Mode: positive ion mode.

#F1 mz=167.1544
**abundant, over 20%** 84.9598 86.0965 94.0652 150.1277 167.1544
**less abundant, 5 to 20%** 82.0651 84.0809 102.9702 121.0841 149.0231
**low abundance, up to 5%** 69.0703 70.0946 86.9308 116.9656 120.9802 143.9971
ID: The ion is C10H19N2+. RT = 140 s.
Assigned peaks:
- 82.0651: C5H8N+
- 84.0809: C5H10N+
- 86.0965: C5H12N+
- 94.0652: C6H8N+
- 150.1277: C10H16N+
- 167.1544: C10H19N2+ (precursor)

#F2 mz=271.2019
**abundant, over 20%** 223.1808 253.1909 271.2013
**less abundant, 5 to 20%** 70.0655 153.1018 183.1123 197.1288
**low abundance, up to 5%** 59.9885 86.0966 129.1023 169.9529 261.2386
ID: C14H27N2O3+; most likely C14H26N2O3 as [M+H]+. No structure assigned. RT = 143 s.
Assigned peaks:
- 70.0655: C4H8N+
- 153.1018: C8H13N2O+
- 183.1123: C9H15N2O2+
- 197.1288: C10H17N2O2+
- 223.1808: C13H23N2O+
- 253.1909: C14H25N2O2+
- 271.2013: C14H27N2O3+ (precursor)

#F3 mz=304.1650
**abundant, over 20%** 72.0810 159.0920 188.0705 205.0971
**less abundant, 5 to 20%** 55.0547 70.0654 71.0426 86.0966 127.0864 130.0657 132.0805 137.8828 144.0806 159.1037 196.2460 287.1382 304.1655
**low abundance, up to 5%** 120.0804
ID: [M+H]+ of C16H21N3O3. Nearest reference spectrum Val-trp, CC(C)C(N)C(=O)NC(Cc1c[nH]c2ccccc12)C(=O)O; the fit is partial, so an isomer is as likely. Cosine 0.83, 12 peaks. RT = 144 s.
Assigned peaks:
- 55.0547: C4H7+
- 70.0654: C4H8N+
- 72.0810: C4H10N+
- 86.0966: C5H12N+
- 120.0804: C8H10N+
- 127.0864: C6H11N2O+
- 130.0657: C9H8N+
- 132.0805: C9H10N+
- 144.0806: C10H10N+
- 159.0920: C10H11N2+
- 188.0705: C11H10NO2+
- 205.0971: C11H13N2O2+
- 287.1382: C16H19N2O3+
- 304.1655: C16H22N3O3+ (precursor)

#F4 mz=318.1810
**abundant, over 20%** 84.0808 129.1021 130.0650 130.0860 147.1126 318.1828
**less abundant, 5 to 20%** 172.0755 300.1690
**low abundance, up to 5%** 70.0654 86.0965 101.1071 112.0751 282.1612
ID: C17H24N3O3+; most likely C17H23N3O3 as [M+H]+. No structure assigned. Class: Carboxylic acids and derivatives. RT = 145 s.
Chance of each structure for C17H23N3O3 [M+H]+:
- 6-amino-2-[3-(1H-indol-3-yl)propanoylamino]hexanoic acid, NCCCCC(NC(=O)CCc1c[nH]c2ccccc12)C(=O)O (in silico) 0.22
- other 0.78
Assigned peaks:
- 84.0808: C5H10N+
- 86.0965: C5H12N+
- 129.1021: C6H13N2O+
- 130.0650: C9H8N+
- 130.0860: C6H12NO2+
- 147.1126: C6H15N2O2+
- 172.0755: C11H10NO+
- 318.1828: C17H24N3O3+ (precursor)

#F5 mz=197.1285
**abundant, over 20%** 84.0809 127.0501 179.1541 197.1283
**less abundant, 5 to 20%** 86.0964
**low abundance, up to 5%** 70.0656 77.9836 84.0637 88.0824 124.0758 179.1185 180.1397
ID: C10H17N2O2+; most likely C10H16N2O2 as [M+H]+. No structure assigned. RT = 146 s.
Assigned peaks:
- 70.0656: C4H8N+
- 84.0809: C5H10N+
- 86.0964: C5H12N+
- 124.0758: C7H10NO+
- 127.0501: C5H7N2O2+
- 179.1185: C10H15N2O+
- 197.1283: C10H17N2O2+ (precursor)

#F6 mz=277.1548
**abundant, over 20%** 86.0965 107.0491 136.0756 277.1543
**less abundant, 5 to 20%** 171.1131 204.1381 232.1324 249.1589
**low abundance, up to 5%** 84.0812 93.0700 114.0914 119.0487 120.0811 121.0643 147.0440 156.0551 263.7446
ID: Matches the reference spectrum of Cyclo(Tyr-Leu). Formula C15H20N2O3, ion [M+H]+, structure CC(C)CC1NC(=O)C(Cc2ccc(O)cc2)NC1=O. A positional isomer or stereoisomer could give the same spectrum. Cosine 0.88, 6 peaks. RT = 146 s.
Assigned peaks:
- 86.0965: C5H12N+
- 107.0491: C7H7O+
- 136.0756: C8H10NO+
- 171.1131: C8H15N2O2+
- 232.1324: C14H18NO2+
- 249.1589: C14H21N2O2+
- 277.1543: C15H21N2O3+ (precursor)

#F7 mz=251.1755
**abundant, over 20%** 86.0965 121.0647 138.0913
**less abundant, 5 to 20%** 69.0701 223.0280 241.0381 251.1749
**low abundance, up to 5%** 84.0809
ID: C14H23N2O2+; most likely C14H22N2O2 as [M+H]+. No structure assigned. Class: Carboxylic acids and derivatives. RT = 147 s.
Assigned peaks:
- 69.0701: C5H9+
- 86.0965: C5H12N+
- 121.0647: C8H9O+
- 138.0913: C8H12NO+
- 251.1749: C14H23N2O2+ (precursor)

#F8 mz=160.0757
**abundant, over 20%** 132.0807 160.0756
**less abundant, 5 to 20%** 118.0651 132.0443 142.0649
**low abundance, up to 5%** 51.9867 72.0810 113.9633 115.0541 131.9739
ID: The ion is C10H10NO+. RT = 148 s.
Assigned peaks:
- 115.0541: C9H7+
- 118.0651: C8H8N+
- 132.0443: C8H6NO+
- 132.0807: C9H10N+
- 142.0649: C10H8N+
- 160.0756: C10H10NO+ (precursor)

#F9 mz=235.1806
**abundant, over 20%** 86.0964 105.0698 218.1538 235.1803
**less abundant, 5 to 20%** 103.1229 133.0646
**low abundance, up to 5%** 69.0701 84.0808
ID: C14H23N2O+; most likely C14H22N2O as [M+H]+. No structure assigned. RT = 148 s.
Chance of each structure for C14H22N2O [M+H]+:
- N-(5-aminopentyl)-3-phenylpropanamide, NCCCCCNC(=O)CCc1ccccc1 (in silico) 0.13
- N-(5-aminopentyl)-2-(4-methylphenyl)acetamide, Cc1ccc(CC(=O)NCCCCCN)cc1 0.04
- other 0.83
Assigned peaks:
- 86.0964: C5H12N+
- 103.1229: C5H15N2+
- 105.0698: C8H9+
- 133.0646: C9H9O+
- 218.1538: C14H20NO+
- 235.1803: C14H23N2O+ (precursor)

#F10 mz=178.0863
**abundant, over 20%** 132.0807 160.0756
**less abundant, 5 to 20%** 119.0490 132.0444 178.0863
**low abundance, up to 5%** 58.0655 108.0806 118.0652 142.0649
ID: C10H12NO2+; most likely C10H11NO2 as [M+H]+. No structure assigned. RT = 149 s.
Chance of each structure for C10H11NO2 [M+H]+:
- 3-(2-hydroxyethyl)-1,3-dihydroindol-2-one, O=C1Nc2ccccc2C1CCO 0.06
- 3-hydroxy-1,3,4,5-tetrahydro-1-benzazepin-2-one, O=C1Nc2ccccc2CCC1O 0.06
- 3a-Hydroxyfuroindoline, OC12CCOC1Nc1ccccc12 0.04
- CC1c2ccccc2NC(=O)C1O (in silico) 0.03
- other 0.81
Assigned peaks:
- 119.0490: C8H7O+
- 132.0444: C8H6NO+
- 132.0807: C9H10N+
- 160.0756: C10H10NO+
- 178.0863: C10H12NO2+ (precursor)

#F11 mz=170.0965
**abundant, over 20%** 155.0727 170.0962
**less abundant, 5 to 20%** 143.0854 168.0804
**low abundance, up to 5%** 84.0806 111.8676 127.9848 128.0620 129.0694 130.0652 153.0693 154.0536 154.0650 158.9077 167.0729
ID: The ion is C12H12N+. RT = 150 s.
Assigned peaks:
- 128.0620: C10H8+•
- 129.0694: C10H9+
- 130.0652: C9H8N+
- 143.0854: C11H11+
- 153.0693: C12H9+
- 154.0650: C11H8N+
- 155.0727: C11H9N+•
- 170.0962: C12H12N+ (precursor)

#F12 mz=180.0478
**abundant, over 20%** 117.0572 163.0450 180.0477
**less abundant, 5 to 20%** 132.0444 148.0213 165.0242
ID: C9H10NOS+; most likely C9H9NOS as [M+H]+. No structure assigned. RT = 151 s.
Chance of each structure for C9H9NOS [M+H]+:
- 3-methylsulfinyl-1H-indole, CS(=O)c1c[nH]c2ccccc12 0.20
- other 0.80
Assigned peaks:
- 117.0572: C8H7N+•
- 132.0444: C8H6NO+
- 148.0213: C8H6NS+
- 163.0450: C9H9NS+•
- 165.0242: C8H7NOS+•
- 180.0477: C9H10NOS+ (precursor)

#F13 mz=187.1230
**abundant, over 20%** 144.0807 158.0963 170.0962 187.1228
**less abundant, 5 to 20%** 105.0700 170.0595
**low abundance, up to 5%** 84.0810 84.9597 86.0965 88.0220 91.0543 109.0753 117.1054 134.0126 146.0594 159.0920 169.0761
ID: C12H15N2+; most likely C12H14N2 as [M+H]+. No structure assigned. RT = 152 s.
Chance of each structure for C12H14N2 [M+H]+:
- Tetrahydroharman, CC1NCCc2c1[nH]c1ccccc21 0.30
- 1-methyl-2,3,4,5-tetrahydro-1H-pyrido[4,3-b]indole, CC1NCCc2[nH]c3ccccc3c21 0.06
- CC1NCCc2c[nH]c3cccc1c23 0.03
- other 0.61
Assigned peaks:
- 84.0810: C5H10N+
- 105.0700: C8H9+
- 109.0753: C6H9N2+
- 144.0807: C10H10N+
- 158.0963: C11H12N+
- 159.0920: C10H11N2+
- 170.0962: C12H12N+
- 187.1228: C12H15N2+ (precursor)

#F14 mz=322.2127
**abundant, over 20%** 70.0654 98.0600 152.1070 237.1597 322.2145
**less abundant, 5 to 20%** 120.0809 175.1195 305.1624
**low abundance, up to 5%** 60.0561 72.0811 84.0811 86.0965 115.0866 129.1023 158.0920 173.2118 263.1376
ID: No confident match or formula. RT = 152 s

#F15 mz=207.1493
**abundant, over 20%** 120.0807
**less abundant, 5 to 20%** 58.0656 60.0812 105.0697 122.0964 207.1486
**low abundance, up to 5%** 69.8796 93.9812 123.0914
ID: C12H19N2O+; most likely C12H18N2O as [M+H]+. No structure assigned. RT = 154 s.
Assigned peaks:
- 58.0656: C3H8N+
- 60.0812: C3H10N+
- 105.0697: C8H9+
- 120.0807: C8H10N+
- 122.0964: C8H12N+
- 207.1486: C12H19N2O+ (precursor)

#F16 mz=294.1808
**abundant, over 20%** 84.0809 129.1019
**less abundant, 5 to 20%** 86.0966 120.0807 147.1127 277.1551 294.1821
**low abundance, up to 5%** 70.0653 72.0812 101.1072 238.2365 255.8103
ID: The ion is C15H24N3O3+. RT = 154 s.
Assigned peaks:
- 84.0809: C5H10N+
- 86.0966: C5H12N+
- 101.1072: C5H13N2+
- 120.0807: C8H10N+
- 129.1019: C6H13N2O+
- 147.1127: C6H15N2O2+
- 277.1551: C15H21N2O3+
- 294.1821: C15H24N3O3+ (precursor)

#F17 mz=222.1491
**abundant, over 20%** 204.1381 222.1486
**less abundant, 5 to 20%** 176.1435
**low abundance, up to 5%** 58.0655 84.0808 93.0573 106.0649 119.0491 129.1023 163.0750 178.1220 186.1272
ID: The ion is C13H20NO2+. RT = 155 s.
Assigned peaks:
- 176.1435: C12H18N+
- 204.1381: C13H18NO+
- 222.1486: C13H20NO2+ (precursor)

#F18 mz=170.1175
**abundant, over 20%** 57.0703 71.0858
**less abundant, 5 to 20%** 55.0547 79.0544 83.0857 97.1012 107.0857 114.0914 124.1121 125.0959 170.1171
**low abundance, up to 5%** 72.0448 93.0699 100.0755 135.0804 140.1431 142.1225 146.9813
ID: The ion is C9H16NO2+. RT = 158 s.
Assigned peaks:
- 55.0547: C4H7+
- 57.0703: C4H9+
- 71.0858: C5H11+
- 79.0544: C6H7+
- 83.0857: C6H11+
- 97.1012: C7H13+
- 100.0755: C5H10NO+
- 107.0857: C8H11+
- 114.0914: C6H12NO+
- 124.1121: C8H14N+
- 125.0959: C8H13O+
- 135.0804: C9H11O+
- 170.1171: C9H16NO2+ (precursor)

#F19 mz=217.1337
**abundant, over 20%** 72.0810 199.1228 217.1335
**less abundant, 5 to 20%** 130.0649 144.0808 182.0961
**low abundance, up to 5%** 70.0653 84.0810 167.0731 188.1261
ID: C13H17N2O+; most likely C13H16N2O as [M+H]+. No structure assigned. RT = 159 s.
Chance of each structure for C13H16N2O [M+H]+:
- 1-(1H-indol-3-yl)-2-methyl-2-(methylamino)propan-1-one, CNC(C)(C)C(=O)c1c[nH]c2ccccc12 0.04
- 2-(ethylamino)-1-(1H-indol-3-yl)propan-1-one, CCNC(C)C(=O)c1c[nH]c2ccccc12 0.04
- 1-(1H-indol-3-yl)-2-(propylamino)ethanone, CCCNCC(=O)c1c[nH]c2ccccc12 0.04
- other 0.88
Assigned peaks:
- 72.0810: C4H10N+
- 130.0649: C9H8N+
- 144.0808: C10H10N+
- 182.0961: C13H12N+
- 199.1228: C13H15N2+
- 217.1335: C13H17N2O+ (precursor)

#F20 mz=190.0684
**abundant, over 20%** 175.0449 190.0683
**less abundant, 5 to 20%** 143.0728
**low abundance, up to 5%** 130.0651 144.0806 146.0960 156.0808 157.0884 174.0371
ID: The ion is C11H12NS+. RT = 160 s.
Assigned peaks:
- 143.0728: C10H9N+•
- 174.0371: C10H8NS+
- 175.0449: C10H9NS+•
- 190.0683: C11H12NS+ (precursor)

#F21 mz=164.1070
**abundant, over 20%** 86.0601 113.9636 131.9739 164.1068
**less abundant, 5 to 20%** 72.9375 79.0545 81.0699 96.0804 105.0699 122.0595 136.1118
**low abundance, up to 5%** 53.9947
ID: The ion is C10H14NO+. RT = 162 s.
Assigned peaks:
- 79.0545: C6H7+
- 81.0699: C6H9+
- 86.0601: C4H8NO+
- 96.0804: C6H10N+
- 105.0699: C8H9+
- 122.0595: C7H8NO+
- 136.1118: C9H14N+
- 164.1068: C10H14NO+ (precursor)

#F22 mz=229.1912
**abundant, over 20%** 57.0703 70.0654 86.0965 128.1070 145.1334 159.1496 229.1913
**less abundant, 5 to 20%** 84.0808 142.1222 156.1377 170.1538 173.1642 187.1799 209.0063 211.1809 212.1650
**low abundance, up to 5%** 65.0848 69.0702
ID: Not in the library, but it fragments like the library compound (CCC(=O)NCCCCCNC(C)=O) offset by +28.0313 = +C2H4. Likely C12H24N2O2, observed as [M+H]+. The scaffold is a hypothesis. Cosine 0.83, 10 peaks. RT = 164 s.
Assigned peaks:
- 69.0702: C5H9+
- 70.0654: C4H8N+
- 84.0808: C5H10N+
- 86.0965: C5H12N+
- 128.1070: C7H14NO+
- 142.1222: C8H16NO+
- 145.1334: C7H17N2O+
- 156.1377: C9H18NO+
- 159.1496: C8H19N2O+
- 170.1538: C10H20NO+
- 173.1642: C9H21N2O+
- 187.1799: C10H23N2O+
- 211.1809: C12H23N2O+
- 212.1650: C12H22NO2+
- 229.1913: C12H25N2O2+ (precursor)

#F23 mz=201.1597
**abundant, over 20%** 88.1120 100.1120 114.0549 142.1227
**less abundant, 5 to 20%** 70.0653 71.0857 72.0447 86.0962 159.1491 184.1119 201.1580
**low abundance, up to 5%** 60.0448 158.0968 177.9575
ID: C10H21N2O2+; most likely C10H20N2O2 as [M+H]+. No structure assigned. RT = 166 s.
Chance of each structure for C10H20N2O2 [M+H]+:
- 3-acetamido-N-pentylpropanamide, CCCCCNC(=O)CCNC(C)=O 0.11
- 3-acetamido-N-(3-methylbutyl)propanamide, CC(=O)NCCC(=O)NCCC(C)C 0.08
- N,n'-diacetyl-1,6-diaminohexane, CC(=O)NCCCCCCNC(C)=O 0.03
- CCC(C)CNC(=O)CCNC(C)=O (in silico) 0.03
- other 0.75
Assigned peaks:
- 60.0448: C2H6NO+
- 70.0653: C4H8N+
- 71.0857: C5H11+
- 72.0447: C3H6NO+
- 86.0962: C5H12N+
- 88.1120: C5H14N+
- 100.1120: C6H14N+
- 114.0549: C5H8NO2+
- 142.1227: C8H16NO+
- 159.1491: C8H19N2O+
- 201.1580: C10H21N2O2+ (precursor)

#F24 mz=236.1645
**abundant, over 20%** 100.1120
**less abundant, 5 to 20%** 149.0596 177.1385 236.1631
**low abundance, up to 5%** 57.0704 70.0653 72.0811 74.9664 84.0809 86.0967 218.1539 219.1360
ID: The ion is C14H22NO2+. RT = 166 s.
Assigned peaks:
- 84.0809: C5H10N+
- 100.1120: C6H14N+
- 149.0596: C9H9O2+
- 218.1539: C14H20NO+
- 236.1631: C14H22NO2+ (precursor)

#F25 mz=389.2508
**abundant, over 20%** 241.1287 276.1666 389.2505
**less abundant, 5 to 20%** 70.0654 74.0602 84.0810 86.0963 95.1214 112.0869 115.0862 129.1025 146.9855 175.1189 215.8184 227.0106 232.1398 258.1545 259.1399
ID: C16H33N6O5+; most likely C16H32N6O5 as [M+H]+. No structure assigned. RT = 167 s.
Assigned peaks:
- 70.0654: C4H8N+
- 74.0602: C3H8NO+
- 84.0810: C5H10N+
- 86.0963: C5H12N+
- 112.0869: C5H10N3+
- 115.0862: C5H11N2O+
- 129.1025: C6H13N2O+
- 175.1189: C6H15N4O2+
- 232.1398: C8H18N5O3+
- 241.1287: C10H17N4O3+
- 259.1399: C10H19N4O4+
- 276.1666: C10H22N5O4+
- 389.2505: C16H33N6O5+ (precursor)

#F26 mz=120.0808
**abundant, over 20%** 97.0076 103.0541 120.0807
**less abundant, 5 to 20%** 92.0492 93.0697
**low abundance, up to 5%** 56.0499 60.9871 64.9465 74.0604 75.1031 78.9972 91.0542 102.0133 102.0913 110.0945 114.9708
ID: The ion is C8H10N+. RT = 167 s.
Assigned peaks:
- 56.0499: C3H6N+
- 91.0542: C7H7+
- 92.0492: C6H6N+
- 93.0697: C7H9+
- 103.0541: C8H7+
- 120.0807: C8H10N+ (precursor)

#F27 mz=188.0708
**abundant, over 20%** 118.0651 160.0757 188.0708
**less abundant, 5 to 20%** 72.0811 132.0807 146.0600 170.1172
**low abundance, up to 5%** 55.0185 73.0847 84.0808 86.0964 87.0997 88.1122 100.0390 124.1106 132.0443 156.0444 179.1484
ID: The ion is C11H10NO2+. RT = 173 s.
Assigned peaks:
- 118.0651: C8H8N+
- 132.0807: C9H10N+
- 146.0600: C9H8NO+
- 160.0757: C10H10NO+
- 188.0708: C11H10NO2+ (precursor)

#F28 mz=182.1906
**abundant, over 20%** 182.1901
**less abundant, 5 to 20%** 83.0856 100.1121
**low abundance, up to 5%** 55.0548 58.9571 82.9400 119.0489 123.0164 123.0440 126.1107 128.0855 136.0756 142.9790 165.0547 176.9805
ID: The ion is C12H24N+. RT = 180 s.
Assigned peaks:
- 55.0548: C4H7+
- 83.0856: C6H11+
- 100.1121: C6H14N+
- 182.1901: C12H24N+ (precursor)

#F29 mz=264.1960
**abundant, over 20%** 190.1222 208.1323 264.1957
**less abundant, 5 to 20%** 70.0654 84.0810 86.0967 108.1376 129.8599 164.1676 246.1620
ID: The ion is C16H26NO2+. RT = 181 s.
Assigned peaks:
- 70.0654: C4H8N+
- 84.0810: C5H10N+
- 86.0967: C5H12N+
- 190.1222: C12H16NO+
- 208.1323: C12H18NO2+
- 246.1620: C16H22O2+•
- 264.1957: C16H26NO2+ (precursor)

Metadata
Source given for the study: environmental samples
Instrument: Q Exactive
Preparation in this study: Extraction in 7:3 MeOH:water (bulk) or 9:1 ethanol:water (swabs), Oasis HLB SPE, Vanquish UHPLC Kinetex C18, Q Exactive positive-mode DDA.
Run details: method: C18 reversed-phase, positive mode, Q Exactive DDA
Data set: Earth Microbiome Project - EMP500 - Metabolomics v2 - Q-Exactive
